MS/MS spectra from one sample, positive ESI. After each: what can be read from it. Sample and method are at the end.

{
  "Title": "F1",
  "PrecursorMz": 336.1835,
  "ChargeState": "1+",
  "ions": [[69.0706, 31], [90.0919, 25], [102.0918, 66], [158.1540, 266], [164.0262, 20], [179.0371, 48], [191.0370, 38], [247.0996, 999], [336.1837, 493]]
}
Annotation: [M+H]+ of Hydroxychloroquine (C18H26ClN3O); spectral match. c1cc(Cl)cc2nccc(NC(C)CCCN(CC)CCO)c12. Belongs to Quinolines and derivatives. Retention time: 1.6 min.
Assigned peaks: 69.0706: C5H9+; 90.0919: C4H12NO+ (*N(CC)CCO); 102.0918: C5H12NO+ (*CN(CC)CCO); 158.1540: C9H20NO+ (*C(C)CCCN(CC)CCO); 164.0262: C9H7ClN+ (*c1ccnc2cc(Cl)ccc12); 179.0371: C9H8ClN2+ (*Nc1ccnc2cc(Cl)ccc12); 191.0370: C10H8ClN2+; 247.0996: C14H16ClN2+ (*CCCC(C)Nc1ccnc2cc(Cl)ccc12); 336.1837: C18H27ClN3O+ precursor

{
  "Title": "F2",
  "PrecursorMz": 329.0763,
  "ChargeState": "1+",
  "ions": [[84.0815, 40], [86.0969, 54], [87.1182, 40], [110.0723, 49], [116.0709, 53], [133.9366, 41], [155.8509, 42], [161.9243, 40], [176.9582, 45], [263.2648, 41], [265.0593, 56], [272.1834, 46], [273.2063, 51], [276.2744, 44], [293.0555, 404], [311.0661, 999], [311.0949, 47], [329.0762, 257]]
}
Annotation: C16H13N2O6+; most likely C16H12N2O6 as [M+H]+. No structure assigned. Retention time: 1.7 min.
Assigned peaks: 293.0555: C16H9N2O4+; 311.0661: C16H11N2O5+; 329.0762: C16H13N2O6+ precursor
Structure candidates for C16H12N2O6 [M+H]+, most likely first: Actinocin, Cc1c2oc3c(C)ccc(C(=O)O)c3nc-2c(C(=O)O)c(N)c1=O (0.25); O=C(O)c1cccc(N=CC=Nc2cccc(C(=O)O)c2O)c1O (0.08); O=C(O)c1cc(N=CC=Nc2ccc(O)c(C(=O)O)c2)ccc1O (0.06); O=C(O)c1ccc(N=CC=Nc2ccc(C(=O)O)c(O)c2)cc1O (0.04); not listed (0.57)

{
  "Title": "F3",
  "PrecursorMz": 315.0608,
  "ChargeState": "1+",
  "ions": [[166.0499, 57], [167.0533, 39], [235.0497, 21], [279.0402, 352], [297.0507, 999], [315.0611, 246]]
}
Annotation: C15H11N2O6+; most likely C15H10N2O6 as [M+H]+. No structure assigned. Retention time: 1.7 min.
Assigned peaks: 297.0507: C15H9N2O5+; 315.0611: C15H11N2O6+ precursor

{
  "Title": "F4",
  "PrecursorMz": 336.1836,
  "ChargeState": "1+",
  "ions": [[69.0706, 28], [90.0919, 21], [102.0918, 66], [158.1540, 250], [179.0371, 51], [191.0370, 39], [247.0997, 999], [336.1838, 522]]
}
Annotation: Level 2: Hydroxychloroquine | C18H26ClN3O | [M+H]+ | C(C)(CCCN(CC)CCO)Nc1ccnc2cc(Cl)ccc12. Belongs to Quinolines and derivatives. Retention time: 1.9 min.
Assigned peaks: 69.0706: C5H9+; 90.0919: C4H12NO+ (*N(CC)CCO); 102.0918: C5H12NO+ (*CN(CC)CCO); 158.1540: C9H20NO+ (*C(C)CCCN(CC)CCO); 179.0371: C9H8ClN2+ (*Nc1ccnc2cc(Cl)ccc12); 191.0370: C10H8ClN2+; 247.0997: C14H16ClN2+ (*CCCC(C)Nc1ccnc2cc(Cl)ccc12); 336.1838: C18H27ClN3O+ precursor

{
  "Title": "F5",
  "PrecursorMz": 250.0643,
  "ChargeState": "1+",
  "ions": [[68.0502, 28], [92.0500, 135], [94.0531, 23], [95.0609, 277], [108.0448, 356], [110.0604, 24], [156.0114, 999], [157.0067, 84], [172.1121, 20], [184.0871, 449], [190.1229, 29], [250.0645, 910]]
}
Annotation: Level 2: Sulfapyridine | C11H11N3O2S | [M+H]+ | Nc1ccc(S(=O)(=O)Nc2ccccn2)cc1. Retention time: 2.0 min.
Assigned peaks: 92.0500: C6H6N+ (*c1ccc(N)cc1); 95.0609: C5H7N2+ (*Nc1ccccn1); 108.0448: C6H6NO+; 156.0114: C6H6NO2S+ (*S(=O)(=O)c1ccc(N)cc1); 157.0067: C5H5N2O2S+ (*S(=O)(=O)Nc1ccccn1); 184.0871: C11H10N3+; 250.0645: C11H12N3O2S+ precursor

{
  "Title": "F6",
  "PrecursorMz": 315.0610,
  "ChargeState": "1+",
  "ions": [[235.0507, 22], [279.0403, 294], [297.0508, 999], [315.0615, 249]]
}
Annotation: C15H11N2O6+; most likely C15H10N2O6 as [M+H]+. No structure assigned. Retention time: 2.0 min.
Assigned peaks: 297.0508: C15H9N2O5+; 315.0615: C15H11N2O6+ precursor

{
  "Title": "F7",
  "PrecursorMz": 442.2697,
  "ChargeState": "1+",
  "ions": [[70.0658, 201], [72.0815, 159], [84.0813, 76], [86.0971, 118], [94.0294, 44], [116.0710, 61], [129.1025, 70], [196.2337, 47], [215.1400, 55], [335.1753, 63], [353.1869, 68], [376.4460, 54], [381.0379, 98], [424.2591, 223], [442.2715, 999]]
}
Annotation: Formula only (level 4): C25H35N3O4, [M+H]+. Retention time: 2.0 min.
Assigned peaks: 70.0658: C4H8N+; 72.0815: C4H10N+; 84.0813: C5H10N+; 86.0971: C5H12N+; 94.0294: C5H4NO+; 116.0710: C5H10NO2+; 129.1025: C6H13N2O+; 215.1400: C10H19N2O3+; 353.1869: C21H25N2O3+; 424.2591: C25H34N3O3+; 442.2715: C25H36N3O4+ precursor

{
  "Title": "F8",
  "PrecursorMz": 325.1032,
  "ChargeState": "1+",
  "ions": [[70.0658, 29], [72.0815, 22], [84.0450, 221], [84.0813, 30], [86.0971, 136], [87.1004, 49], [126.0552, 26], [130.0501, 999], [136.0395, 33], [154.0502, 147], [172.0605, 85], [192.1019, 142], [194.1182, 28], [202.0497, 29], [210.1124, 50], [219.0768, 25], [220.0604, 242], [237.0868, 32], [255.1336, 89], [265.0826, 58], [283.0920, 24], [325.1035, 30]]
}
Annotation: C14H17N2O7+; most likely C14H16N2O7 as [M+H]+. No structure assigned. Likely class: Carboxylic acids and derivatives. Retention time: 2.0 min.
Assigned peaks: 84.0450: C4H6NO+; 86.0971: C5H12N+; 130.0501: C5H8NO3+; 154.0502: C7H8NO3+; 172.0605: C7H10NO4+; 192.1019: C11H14NO2+; 210.1124: C11H16NO3+; 220.0604: C11H10NO4+; 265.0826: C12H13N2O5+; 325.1035: C14H17N2O7+ precursor
Structure candidates for C14H16N2O7 [M+H]+, most likely first: CC(=O)NC(CCC(=O)Nc1ccc(O)c(C(=O)O)c1)C(=O)O (in silico) (0.15); CC(=O)NC(CCC(=O)Nc1cc(O)cc(C(=O)O)c1)C(=O)O (in silico) (0.03); not listed (0.82)

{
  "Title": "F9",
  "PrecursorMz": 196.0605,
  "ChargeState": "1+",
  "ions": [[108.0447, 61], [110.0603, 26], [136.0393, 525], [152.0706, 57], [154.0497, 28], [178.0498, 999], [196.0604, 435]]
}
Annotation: C9H10NO4+; most likely C9H9NO4 as [M+H]+. No structure assigned. Retention time: 2.1 min.
Assigned peaks: 108.0447: C6H6NO+; 136.0393: C7H6NO2+; 152.0706: C8H10NO2+; 178.0498: C9H8NO3+; 196.0604: C9H10NO4+ precursor

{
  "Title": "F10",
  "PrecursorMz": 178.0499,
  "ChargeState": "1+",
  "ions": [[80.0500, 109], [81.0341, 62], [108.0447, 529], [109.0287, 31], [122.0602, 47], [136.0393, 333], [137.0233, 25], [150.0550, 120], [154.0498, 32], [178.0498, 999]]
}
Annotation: The ion is C9H8NO3+. Likely class: Benzene and substituted derivatives. Retention time: 2.1 min.
Assigned peaks: 80.0500: C5H6N+; 81.0341: C5H5O+; 108.0447: C6H6NO+; 109.0287: C6H5O2+; 122.0602: C7H8NO+; 136.0393: C7H6NO2+; 137.0233: C7H5O3+; 150.0550: C8H8NO2+; 178.0498: C9H8NO3+ precursor

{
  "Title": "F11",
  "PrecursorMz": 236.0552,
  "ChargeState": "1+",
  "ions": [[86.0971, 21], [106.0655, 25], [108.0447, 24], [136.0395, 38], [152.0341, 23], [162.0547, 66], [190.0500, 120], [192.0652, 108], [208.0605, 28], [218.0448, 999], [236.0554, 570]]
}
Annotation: The ion is C11H10NO5+. Retention time: 2.1 min.
Assigned peaks: 162.0547: C9H8NO2+; 190.0500: C10H8NO3+; 192.0652: C10H10NO3+; 218.0448: C11H8NO4+; 236.0554: C11H10NO5+ precursor

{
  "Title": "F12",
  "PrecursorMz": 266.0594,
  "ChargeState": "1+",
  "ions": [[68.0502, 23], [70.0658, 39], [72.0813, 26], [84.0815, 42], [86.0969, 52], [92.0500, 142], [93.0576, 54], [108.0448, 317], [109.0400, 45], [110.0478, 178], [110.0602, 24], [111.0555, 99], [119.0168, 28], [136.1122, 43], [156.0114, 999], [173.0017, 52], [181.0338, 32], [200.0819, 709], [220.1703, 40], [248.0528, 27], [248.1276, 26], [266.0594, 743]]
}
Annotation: C11H12N3O3S+; most likely C11H11N3O3S as [M+H]+. No structure assigned. Likely class: Benzene and substituted derivatives. Retention time: 2.2 min.
Assigned peaks: 92.0500: C6H6N+; 108.0448: C6H6NO+; 109.0400: C5H5N2O+; 110.0478: C5H6N2O+•; 111.0555: C5H7N2O+; 156.0114: C6H6NO2S+; 173.0017: C5H5N2O3S+; 200.0819: C11H10N3O+; 266.0594: C11H12N3O3S+ precursor
Structure candidates for C11H11N3O3S [M+H]+, most likely first: 5-Hydroxysulfapyridine, Nc1ccc(S(=O)(=O)Nc2ccc(O)cn2)cc1 (0.36); Nc1ccc(S(=O)(=O)Nc2ncccc2O)cc1 (in silico) (0.05); not listed (0.59)

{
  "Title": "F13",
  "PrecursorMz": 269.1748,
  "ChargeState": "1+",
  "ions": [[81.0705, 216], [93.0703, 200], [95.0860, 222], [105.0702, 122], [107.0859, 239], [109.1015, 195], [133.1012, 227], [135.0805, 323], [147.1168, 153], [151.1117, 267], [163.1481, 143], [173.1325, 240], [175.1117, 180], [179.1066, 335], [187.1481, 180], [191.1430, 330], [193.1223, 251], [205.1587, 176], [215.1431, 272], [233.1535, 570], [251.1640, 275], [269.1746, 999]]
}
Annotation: C15H25O4+; most likely C15H24O4 as [M+H]+. No structure assigned. Retention time: 2.3 min.
Assigned peaks: 81.0705: C6H9+; 93.0703: C7H9+; 95.0860: C7H11+; 105.0702: C8H9+; 107.0859: C8H11+; 109.1015: C8H13+; 133.1012: C10H13+; 135.0805: C9H11O+; 147.1168: C11H15+; 151.1117: C10H15O+; 163.1481: C12H19+; 173.1325: C13H17+; 175.1117: C12H15O+; 179.1066: C11H15O2+; 187.1481: C14H19+; 191.1430: C13H19O+; 193.1223: C12H17O2+; 205.1587: C14H21O+; 215.1431: C15H19O+; 233.1535: C15H21O2+; 251.1640: C15H23O3+; 269.1746: C15H25O4+ precursor
Structure candidates for C15H24O4 [M+H]+, most likely first: Deoxydihydro-artemisinin, CC1CCC2C(C)C(O)OC3OC4(C)CCC1C32O4 (0.10); CC1CCC2C(C)COC3OC4(C)CCC1C32OO4 (0.03); not listed (0.87)

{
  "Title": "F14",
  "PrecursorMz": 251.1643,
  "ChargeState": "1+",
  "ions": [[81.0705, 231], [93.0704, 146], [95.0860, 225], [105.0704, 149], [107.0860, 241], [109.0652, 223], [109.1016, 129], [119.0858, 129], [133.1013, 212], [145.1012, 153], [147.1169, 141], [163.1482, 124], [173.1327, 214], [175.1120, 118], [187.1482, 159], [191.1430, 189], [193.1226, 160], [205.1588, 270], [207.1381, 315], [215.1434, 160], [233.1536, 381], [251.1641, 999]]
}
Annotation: The ion is C15H23O3+. Retention time: 2.3 min.
Assigned peaks: 81.0705: C6H9+; 93.0704: C7H9+; 95.0860: C7H11+; 105.0704: C8H9+; 107.0860: C8H11+; 109.0652: C7H9O+; 109.1016: C8H13+; 119.0858: C9H11+; 133.1013: C10H13+; 145.1012: C11H13+; 147.1169: C11H15+; 163.1482: C12H19+; 173.1327: C13H17+; 175.1120: C12H15O+; 187.1482: C14H19+; 191.1430: C13H19O+; 193.1226: C12H17O2+; 205.1588: C14H21O+; 207.1381: C13H19O2+; 215.1434: C15H19O+; 233.1536: C15H21O2+; 251.1641: C15H23O3+ precursor

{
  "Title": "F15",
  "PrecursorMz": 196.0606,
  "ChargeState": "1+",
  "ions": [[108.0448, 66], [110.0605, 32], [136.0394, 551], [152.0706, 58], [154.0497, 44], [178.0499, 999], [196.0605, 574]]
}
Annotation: C9H10NO4+; most likely C9H9NO4 as [M+H]+. No structure assigned. Retention time: 2.4 min.
Assigned peaks: 108.0448: C6H6NO+; 136.0394: C7H6NO2+; 152.0706: C8H10NO2+; 154.0497: C7H8NO3+; 178.0499: C9H8NO3+; 196.0605: C9H10NO4+ precursor

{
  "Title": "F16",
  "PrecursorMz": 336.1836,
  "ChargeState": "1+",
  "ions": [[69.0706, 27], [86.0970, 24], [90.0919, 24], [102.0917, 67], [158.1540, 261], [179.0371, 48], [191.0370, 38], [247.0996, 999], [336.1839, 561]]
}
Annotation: [M+H]+, C18H26ClN3O, CCN(CCO)CCCC(C)Nc1ccnc2cc(Cl)ccc12, Hydroxychloroquine [level 2]. Retention time: 2.4 min.
Assigned peaks: 69.0706: C5H9+; 90.0919: C4H12NO+ (*N(CC)CCO); 102.0917: C5H12NO+ (*CN(CC)CCO); 158.1540: C9H20NO+ (*C(C)CCCN(CC)CCO); 179.0371: C9H8ClN2+ (*Nc1ccnc2cc(Cl)ccc12); 191.0370: C10H8ClN2+; 247.0996: C14H16ClN2+ (*CCCC(C)Nc1ccnc2cc(Cl)ccc12); 336.1839: C18H27ClN3O+ precursor

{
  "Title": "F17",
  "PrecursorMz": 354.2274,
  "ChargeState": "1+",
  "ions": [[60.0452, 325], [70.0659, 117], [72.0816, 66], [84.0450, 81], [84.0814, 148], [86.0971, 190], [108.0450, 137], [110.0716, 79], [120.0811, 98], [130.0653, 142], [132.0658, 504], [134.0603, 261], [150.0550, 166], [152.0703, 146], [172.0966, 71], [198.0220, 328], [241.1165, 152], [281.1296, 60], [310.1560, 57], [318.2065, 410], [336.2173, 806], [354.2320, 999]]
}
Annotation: Not annotated. Retention time: 2.5 min.

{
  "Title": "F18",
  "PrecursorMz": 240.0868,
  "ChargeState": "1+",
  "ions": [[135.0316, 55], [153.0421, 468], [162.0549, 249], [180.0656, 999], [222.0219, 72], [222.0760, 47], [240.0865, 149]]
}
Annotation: C11H14NO5+; most likely C11H13NO5 as [M+H]+. No structure assigned. Likely class: Carboxylic acids and derivatives. Retention time: 2.6 min.
Assigned peaks: 153.0421: C7H7NO3+•; 162.0549: C9H8NO2+; 180.0656: C9H10NO3+; 222.0760: C11H12NO4+; 240.0865: C11H14NO5+ precursor
Structure candidates for C11H13NO5 [M+H]+, most likely first: COC(=O)C(C)Nc1cc(C(=O)O)ccc1O (in silico) (0.20); not listed (0.80)

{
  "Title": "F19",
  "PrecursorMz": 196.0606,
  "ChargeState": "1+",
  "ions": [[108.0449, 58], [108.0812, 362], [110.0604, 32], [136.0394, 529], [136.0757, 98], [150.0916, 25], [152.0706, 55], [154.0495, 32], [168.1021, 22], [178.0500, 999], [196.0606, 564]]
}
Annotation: C9H10NO4+; most likely C9H9NO4 as [M+H]+. No structure assigned. Retention time: 2.6 min.
Assigned peaks: 108.0449: C6H6NO+; 108.0812: C7H10N+; 136.0394: C7H6NO2+; 152.0706: C8H10NO2+; 178.0500: C9H8NO3+; 196.0606: C9H10NO4+ precursor

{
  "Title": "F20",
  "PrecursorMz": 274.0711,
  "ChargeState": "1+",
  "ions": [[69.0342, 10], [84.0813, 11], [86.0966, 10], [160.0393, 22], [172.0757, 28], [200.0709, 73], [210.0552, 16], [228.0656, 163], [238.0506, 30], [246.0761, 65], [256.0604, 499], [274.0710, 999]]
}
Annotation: The ion is C14H12NO5+. Retention time: 2.7 min.
Assigned peaks: 160.0393: C9H6NO2+; 172.0757: C11H10NO+; 200.0709: C12H10NO2+; 228.0656: C13H10NO3+; 238.0506: C14H8NO3+; 246.0761: C13H12NO4+; 256.0604: C14H10NO4+; 274.0710: C14H12NO5+ precursor

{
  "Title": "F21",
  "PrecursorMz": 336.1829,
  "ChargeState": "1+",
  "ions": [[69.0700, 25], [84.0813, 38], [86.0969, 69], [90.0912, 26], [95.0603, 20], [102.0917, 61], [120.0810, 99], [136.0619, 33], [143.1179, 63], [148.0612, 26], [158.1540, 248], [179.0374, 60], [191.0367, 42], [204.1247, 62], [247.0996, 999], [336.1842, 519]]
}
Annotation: C18H26ClN3O, seen as [M+H]+. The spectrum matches Hydroxychloroquine, CCN(CCO)CCCC(C)Nc1ccnc2cc(Cl)ccc12 (MSI level 2). Retention time: 2.7 min.
Assigned peaks: 69.0700: C5H9+; 84.0813: C5H10N+; 90.0912: C4H12NO+ (*N(CC)CCO); 102.0917: C5H12NO+ (*CN(CC)CCO); 158.1540: C9H20NO+ (*C(C)CCCN(CC)CCO); 179.0374: C9H8ClN2+ (*Nc1ccnc2cc(Cl)ccc12); 191.0367: C10H8ClN2+; 247.0996: C14H16ClN2+ (*CCCC(C)Nc1ccnc2cc(Cl)ccc12); 336.1842: C18H27ClN3O+ precursor

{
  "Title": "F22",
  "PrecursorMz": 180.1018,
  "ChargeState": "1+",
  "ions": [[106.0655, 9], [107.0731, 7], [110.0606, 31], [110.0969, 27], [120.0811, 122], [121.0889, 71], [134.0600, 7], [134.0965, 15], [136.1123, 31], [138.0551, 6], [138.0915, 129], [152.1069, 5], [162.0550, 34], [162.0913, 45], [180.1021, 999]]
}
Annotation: The ion is C10H14NO2+. Retention time: 2.9 min.
Assigned peaks: 106.0655: C7H8N+; 110.0606: C6H8NO+; 110.0969: C7H12N+; 120.0811: C8H10N+; 121.0889: C8H11N+•; 134.0600: C8H8NO+; 134.0965: C9H12N+; 136.1123: C9H14N+; 138.0551: C7H8NO2+; 138.0915: C8H12NO+; 162.0913: C10H12NO+; 180.1021: C10H14NO2+ precursor

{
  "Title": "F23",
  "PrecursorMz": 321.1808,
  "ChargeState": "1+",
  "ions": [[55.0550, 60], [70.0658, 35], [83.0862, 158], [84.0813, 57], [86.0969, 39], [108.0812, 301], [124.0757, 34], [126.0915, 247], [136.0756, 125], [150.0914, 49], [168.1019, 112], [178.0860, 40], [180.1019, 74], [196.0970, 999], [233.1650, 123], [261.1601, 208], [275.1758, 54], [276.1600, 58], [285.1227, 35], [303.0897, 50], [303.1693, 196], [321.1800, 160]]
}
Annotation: Best ion formula, uncertain: C17H25N2O4+. Retention time: 2.9 min.
Assigned peaks: 55.0550: C4H7+; 83.0862: C6H11+; 84.0813: C5H10N+; 108.0812: C7H10N+; 126.0915: C7H12NO+; 136.0756: C8H10NO+; 150.0914: C9H12NO+; 168.1019: C9H14NO2+; 180.1019: C10H14NO2+; 196.0970: C10H14NO3+; 233.1650: C14H21N2O+; 261.1601: C15H21N2O2+; 275.1758: C16H23N2O2+; 276.1600: C16H22NO3+; 321.1800: C17H25N2O4+ precursor

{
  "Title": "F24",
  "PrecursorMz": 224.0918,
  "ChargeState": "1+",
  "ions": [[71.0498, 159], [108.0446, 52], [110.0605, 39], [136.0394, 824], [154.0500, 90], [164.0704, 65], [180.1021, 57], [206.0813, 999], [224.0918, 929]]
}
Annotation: C11H14NO4+; most likely C11H13NO4 as [M+H]+. No structure assigned. Likely class: Benzene and substituted derivatives. Retention time: 3.1 min.
Assigned peaks: 71.0498: C4H7O+; 108.0446: C6H6NO+; 136.0394: C7H6NO2+; 154.0500: C7H8NO3+; 164.0704: C9H10NO2+; 180.1021: C10H14NO2+; 206.0813: C11H12NO3+; 224.0918: C11H14NO4+ precursor
Structure candidates for C11H13NO4 [M+H]+, most likely first: 5-(butanoylamino)-2-hydroxybenzoic acid, CCCC(=O)Nc1ccc(O)c(C(=O)O)c1 (0.47); 2-hydroxy-5-(2-methylpropanoylamino)benzoic acid, CC(C)C(=O)Nc1ccc(O)c(C(=O)O)c1 (0.07); not listed (0.46)

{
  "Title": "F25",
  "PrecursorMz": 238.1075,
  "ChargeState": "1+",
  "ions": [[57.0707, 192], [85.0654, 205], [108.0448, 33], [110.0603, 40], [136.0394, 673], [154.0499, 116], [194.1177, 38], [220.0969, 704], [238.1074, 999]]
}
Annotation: The ion is C12H16NO4+. Retention time: 3.2 min.
Assigned peaks: 57.0707: C4H9+; 85.0654: C5H9O+; 108.0448: C6H6NO+; 110.0603: C6H8NO+; 136.0394: C7H6NO2+; 154.0499: C7H8NO3+; 194.1177: C11H16NO2+; 220.0969: C12H14NO3+; 238.1074: C12H16NO4+ precursor

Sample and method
Species: Homo sapiens
Instrument: Q Exactive
Time: visit T3
Extract: methanol-water (1:1)
Treatment: anti-inflammatory diet
Method: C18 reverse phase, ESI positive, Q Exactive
Material: feces
Clinical group: rheumatoid arthritis
Data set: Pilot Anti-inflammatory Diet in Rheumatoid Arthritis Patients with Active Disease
